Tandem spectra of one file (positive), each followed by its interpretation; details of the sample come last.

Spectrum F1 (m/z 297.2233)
95.0847 10 C7H11+
97.1017 6 C7H13+
109.1011 10 C8H13+
119.0845 6 C9H11+
121.1012 5 C9H13+
129.0694 5 C10H9+
131.0847 7 C10H11+
133.1009 6 C10H13+
143.0858 6 C11H11+
145.1006 9 C11H13+
147.1153 5 C11H15+
155.0846 6 C12H11+
157.1006 9 C12H13+
169.0990 8
171.1161 16 C13H15+
181.0992 9 C14H13+
183.1163 34 C14H15+
184.1216 5
185.1322 20 C14H17+
195.1162 18 C15H15+
196.1210 5
197.1314 12 C15H17+
198.1385 13
199.1456 5
209.1322 19 C16H17+ (loss of C5H12O)
210.1371 5
211.1468 6 C16H19+ (loss of C5H10O)
215.1445 10
223.1478 22 C17H19+ (loss of C4H10O)
224.1539 6
237.1631 9 C18H21+ (loss of C3H8O)
239.1788 10 C18H23+ (loss of C3H6O)
250.1718 6
265.1943 100 C20H25+ (loss of CH4O)
266.1980 25
297.2212 44 C21H29O+ precursor
-> Composition C21H29O+; not identified further. Elutes at 1493 s.

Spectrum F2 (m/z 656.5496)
144.1016 1 C7H14NO2+
236.1486 5 C10H22NO5+
237.0784 4
238.0797 1
400.3053 2 C22H42NO5+
418.3172 9 C22H44NO6+
419.3196 2
428.3384 1 C24H46NO5+
446.3475 9 C24H48NO6+
447.3511 2
456.3671 2 C26H50NO5+
466.2320 2
474.3784 18 C26H52NO6+
475.3820 5
480.2503 1
481.2551 3
482.2576 2
504.2518 1
535.2662 1
536.2729 6
537.2769 4
563.2540 1
567.2958 1
579.2603 3
580.2635 21
581.2659 15
582.2703 2
594.2815 2
595.2873 9
596.2906 6
597.2894 1
622.2728 5
623.2763 4
624.2787 1
654.3003 23
656.5463 100 C38H74NO7+ precursor
-> [M+H]+ of DGTS 28:0, C38H73NO7 (rule-based lipid annotation). Sum composition; the individual chains are not resolved. Elutes at 1652 s.

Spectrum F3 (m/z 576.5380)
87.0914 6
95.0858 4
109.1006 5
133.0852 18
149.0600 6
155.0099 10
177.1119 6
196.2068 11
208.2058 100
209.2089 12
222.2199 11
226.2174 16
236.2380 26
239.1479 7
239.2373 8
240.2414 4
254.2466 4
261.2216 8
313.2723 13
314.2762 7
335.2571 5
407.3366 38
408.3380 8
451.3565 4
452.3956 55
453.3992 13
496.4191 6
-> Not annotated. Elutes at 1825 s.

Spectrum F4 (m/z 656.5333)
89.0593 47
97.1010 10 C7H13+
99.1164 6 C7H15+
101.0958 42 C6H13O+
109.1006 9 C8H13+
111.1161 8 C8H15+
113.1323 15 C8H17+
117.0906 43 C6H13O2+
127.1474 9 C9H19+
133.0856 91
134.0873 6
135.1005 5 C6H15O3+
145.1218 100 C8H17O2+
146.1248 7
161.1165 9 C8H17O3+
169.1947 27 C12H25+
177.1118 48
178.1152 5
189.1474 36 C10H21O3+
213.2213 22 C14H29O+
221.1369 8
257.2465 19 C16H33O2+
301.2720 10 C18H37O3+
339.2860 39 C21H39O3+
340.2931 8
563.2286 6
567.2628 9
568.2663 47
569.2720 21
570.2379 7
595.2545 9
623.2493 9
624.2529 5
637.2642 10
638.2741 5
656.5293 13 C34H74NO10+ precursor
-> C34H74NO10+; most likely C34H70O10 as [M+NH4]+. No structure assigned. Elutes at 1567 s.
Ranked candidates for C34H70O10 [M+NH4]+: CCCCCCCCCCCCOCCOCCOCCOCCOCCOCCOCCOCCOCCOCCCC 45% | CCCCCCCCCCCCOCCOCCOCCOCCOCCOCCOCCOCCOCCOCC(C)C (in silico) 4% | something else 51%

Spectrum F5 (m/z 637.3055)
459.2202 2
545.2551 61 C34H33N4O3+ (loss of C3H8O3)
546.2589 20
547.2604 3
563.2654 4 C34H35N4O4+ (loss of C3H6O2)
564.2676 2
573.2496 15 C35H33N4O4+ (loss of C2H8O2)
574.2549 5
577.2825 2
605.2763 76 C36H37N4O5+ (loss of CH4O)
606.2783 27
607.2828 5
637.3019 100 C37H41N4O6+ precursor
-> C37H41N4O6+; most likely C37H40N4O6 as [M+H]+. No structure assigned. Likely class: Tetrapyrroles and derivatives. Elutes at 1636 s.
Ranked candidates for C37H40N4O6 [M+H]+: C=Cc1c(C)c2cc3[nH]c(cc4nc(c(CC(=O)OC)c5nc(cc1[nH]2)C(C)=C5C(=O)OC)C(CCC(=O)OC)C4C)c(C)c3C=C 33% | C=Cc1cc2cc3[nH]c(cc4nc(cc5nc(cc1[nH]2)C(C)=C5CCC(=O)OC)C(CCC(=O)OC)=C4C)c(C)c3CCC(=O)OC 3% | something else 64%

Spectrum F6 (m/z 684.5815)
144.1014 1
162.1121 1
236.1488 4 C10H22NO5+
428.3370 3 C24H46NO5+
429.3422 1
446.3480 13 C24H48NO6+
447.3517 3
456.3687 3 C26H50NO5+
457.3734 1
474.3794 22 C26H52NO6+
475.3824 5
476.3857 1
684.5775 100 C40H78NO7+ precursor
-> DGTS or DGTA betaine lipid; DGTS 30:0; C40H77NO7; [M+H]+. Elutes at 1684 s.

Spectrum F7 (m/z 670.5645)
102.1279 3 C6H16N+
236.1490 5 C10H22NO5+
418.3142 3 C22H44NO6+
432.3314 9 C23H46NO6+
446.3493 6 C24H48NO6+
460.3651 6 C25H50NO6+
474.3778 17 C26H52NO6+
475.3819 4
488.3908 4 C27H54NO6+
670.5626 100 C39H76NO7+ precursor
-> Best ion formula, uncertain: C39H76NO7+. Elutes at 1671 s.

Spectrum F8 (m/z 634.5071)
102.1278 6
193.0129 4 C9H5O5+
236.2370 4 C16H30N+
250.2535 6 C17H32N+
319.1537 100 C18H23O5+
320.1562 18
321.1599 2
337.1634 13 C18H25O6+
338.1683 2
-> C38H68NO6+; most likely C38H64O6 as [M+NH4]+. No structure assigned. Likely class: Benzene and substituted derivatives. Elutes at 1865 s.
Ranked candidates for C38H64O6 [M+NH4]+: CCCCCCCCCCOC(=O)c1ccc(C(=O)OCCCCCCCCC)cc1C(=O)OCCCCCCCCCC (in silico) 6% | CC(C)CCCCCCCOC(=O)c1ccc(C(=O)OCCCCCCCC(C)C)c(C(=O)OCCCCCCC(C)C)c1 (in silico) 4% | something else 90%

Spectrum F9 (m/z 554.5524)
102.1274 3
155.0101 3
284.2580 100 C17H34NO2+
285.2621 17
312.2895 98 C19H38NO2+
313.2923 17
316.3189 11 C19H42NO2+
317.3249 4
337.2729 3
344.3527 12 C21H46NO2+
345.3574 3
429.3176 43
430.3218 10
473.3434 5
536.5404 24 C35H70NO2+ (loss of H2O)
537.5443 8
-> C35H72NO3+; most likely C35H71NO3 as [M+H]+. No structure assigned. Elutes at 1810 s.
Ranked candidates for C35H71NO3 [M+H]+: N-(3-hexadecoxy-2-hydroxypropyl)hexadecanamide, CCCCCCCCCCCCCCCCOCC(O)CNC(=O)CCCCCCCCCCCCCCC 17% | N-[(2S)-1-hexadecoxy-3-hydroxypropan-2-yl]hexadecanamide, CCCCCCCCCCCCCCCCOCC(CO)NC(=O)CCCCCCCCCCCCCCC 13% | N-(3-hexadecoxypropyl)-N-hydroxyhexadecanamide, CCCCCCCCCCCCCCCCOCCCN(O)C(=O)CCCCCCCCCCCCCCC 3% | something else 67%

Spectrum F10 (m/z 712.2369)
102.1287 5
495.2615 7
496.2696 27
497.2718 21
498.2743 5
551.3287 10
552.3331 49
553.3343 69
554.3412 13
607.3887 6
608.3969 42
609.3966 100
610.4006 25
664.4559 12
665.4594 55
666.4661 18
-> Unknown. Elutes at 1745 s.

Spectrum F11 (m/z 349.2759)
93.0697 1
95.0852 3 C7H11+
97.1007 1
107.0850 2 C8H11+
109.0644 2 C7H9O+
109.1008 3 C8H13+
119.0852 1 C9H11+
121.1006 2 C9H13+
123.0800 13 C8H11O+
123.1164 2 C9H15+
124.0832 1
133.1006 1 C10H13+
135.1162 1
137.0957 2 C9H13O+
137.1318 1
147.1165 1 C11H15+
149.1319 2 C11H17+
151.1112 8 C10H15O+
161.1315 1
165.1264 1 C11H17O+
167.1422 1
179.1427 32 C12H19O+
180.1459 4
193.1583 1
239.2365 3 C16H31O+
275.1992 1
289.2526 2 C20H33O+ (loss of C2H4O2)
293.2108 32 C18H29O3+ (loss of C4H8)
294.2140 6
303.2678 1
307.2259 1
313.2734 4
314.2779 1
331.2627 6 C22H35O2+ (loss of H2O)
332.2664 2
349.2735 100 C22H37O3+ precursor
-> Composition C22H37O3+; not identified further. Elutes at 1534 s.

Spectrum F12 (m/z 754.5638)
144.1016 2 C7H14NO2+
184.0730 28
185.0764 2
236.1480 5 C10H22NO5+
470.3446 2 C26H48NO6+
476.3372 3 C28H46NO5+
478.3513 4 C28H48NO5+
494.3471 13 C28H48NO6+
495.3556 4
496.3620 21 C28H50NO6+
497.3636 6
520.3620 2 C30H50NO6+
522.3773 2 C30H52NO6+
754.5612 100 C46H76NO7+ precursor
-> [M+H]+ of DGTS 36:7, C46H75NO7 (rule-based lipid annotation). Elutes at 1631 s.

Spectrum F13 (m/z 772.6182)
87.0432 3
89.0593 46 C4H9O2+
97.1007 10 C7H13+
99.1164 4
101.0957 42 C6H13O+
102.0989 3
111.1164 9 C8H15+
113.1321 12 C8H17+
117.0907 49 C6H13O2+
118.0936 3
125.1319 7 C9H17+
127.1476 16 C9H19+
131.0702 5 C6H11O3+
133.0853 81 C6H13O3+
134.0886 4
135.1010 6 C6H15O3+
139.1473 3
141.1633 12 C10H21+
145.1219 100 C8H17O2+
146.1252 7
155.1786 5 C11H23+
161.1167 11 C8H17O3+
175.0952 3
177.1116 51 C8H17O4+
178.1149 4
184.0724 3
189.1480 40 C10H21O3+
190.1516 4
197.2258 19 C14H29+
221.1374 11 C10H21O5+
241.2522 9 C16H33O+
265.1642 3
285.2785 16 C18H37O2+
286.2834 3
329.3040 7 C20H41O3+
772.6143 24 C40H86NO12+ precursor
-> C40H86NO12+; most likely C40H82O12 as [M+NH4]+. No structure assigned. Likely class: Organooxygen compounds. Elutes at 1597 s.
Ranked candidates for C40H82O12 [M+NH4]+: CCCCCCCCCCCCCCOCCOCCOCCOCCOCCOCCOCCOCCOCCOCCOCCOCCCC (in silico) 17% | something else 83%

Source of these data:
Source given for the study: freshwater phytoplankton environmental sample
Instrument: impact
Preparation in this study: Freeze-dried plankton biomass (~20 mg) ground and extracted 3x with 75% MeOH, evaporated, dissolved in DMSO (4 mg/mL). UHPLC C18 Kinetex column, water/acetonitrile with 0.1% formic acid, Bruker Impact HD ESI-QTOF MS/MS.
Setting: eutrophic fishpond
Method: C18 reversed-phase, ESI positive, Bruker Impact HD QTOF
Extract: 75% methanol in water
Material: plankton net biomass from pond surface water
Data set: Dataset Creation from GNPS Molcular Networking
